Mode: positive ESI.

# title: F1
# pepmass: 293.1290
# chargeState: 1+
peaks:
92.0435;0.02
103.0515;0.05 "C3H7N2O2+ loss of C15H10"
118.0646;0.01
120.0433;0.44 "C7H6NO+ loss of C11H11NO"
121.0474;0.03
128.0484;0.01
130.0645;1.00 "C9H8N+ loss of C9H9NO2"
131.0688;0.09
143.0723;0.01
158.0601;0.20 "C10H8NO+ loss of C8H9NO"
159.0640;0.03
275.1176;0.04 "C18H15N2O+ loss of H2O"
276.1253;0.01
293.1284;0.21 "C18H17N2O2+ precursor"
Call: Likely formula C18H16N2O2 ([M+H]+, ion C18H17N2O2+). Confidence 0.98. It comes off at 8.7 min.

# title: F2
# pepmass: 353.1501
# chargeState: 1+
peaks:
130.0657;0.06 "C9H8N+"
271.0865;0.05 "C18H11N2O+ loss of C2H10O3"
276.1183;0.06
291.1122;1.00 "C18H15N2O2+ loss of C2H6O2"
292.1175;0.20
303.1119;0.62 "C19H15N2O2+ loss of CH6O2"
304.1132;0.15
308.1149;0.10
321.1226;0.24 "C19H17N2O3+ loss of CH4O"
322.1261;0.05
335.1392;0.36 "C20H19N2O3+ loss of H2O"
336.1413;0.07
351.1966;0.06
353.1501;0.57 "C20H21N2O4+ precursor"
Call: Likely formula C20H20N2O4 ([M+H]+, ion C20H21N2O4+). Confidence 0.96. It comes off at 8.8 min.

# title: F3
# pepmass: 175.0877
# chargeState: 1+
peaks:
91.0507;0.07
102.0443;0.21
103.0521;0.57 "C8H7+ loss of C2H4N2O"
104.0545;0.11
105.0681;0.02
117.0564;0.07
118.0628;0.41 "C8H8N+ loss of C2H3NO"
119.0649;0.03
120.0759;0.03
128.0546;0.03
129.0539;0.02
130.0645;1.00 "C9H8N+ loss of CH3NO"
131.0717;0.09
158.0601;0.08 "C10H8NO+ loss of NH3"
Call: Likely formula C10H10N2O ([M+H]+, ion C10H11N2O+). Confidence 0.88. It comes off at 8.8 min.
Structure candidates for C10H10N2O [M+H]+, most likely first: indole-3-acetamide, NC(=O)Cc1c[nH]c2ccccc12: 16%; (NE)-N-[2-(1H-indol-3-yl)ethylidene]hydroxylamine, ON=CCc1c[nH]c2ccccc12: 5%; something else: 79%

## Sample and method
Sample origin: Bacteria (unidentified marine isolate)
Mass spectrometer: micrOTOF-Q II
Preparation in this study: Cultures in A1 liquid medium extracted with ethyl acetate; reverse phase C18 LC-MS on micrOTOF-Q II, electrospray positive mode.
Sample metadata: method: C18 reverse phase, ESI positive, micrOTOF-Q II; medium: A1 liquid medium; extract: ethyl acetate; insecticidal activity class: C; material: bacterial culture extract
Project: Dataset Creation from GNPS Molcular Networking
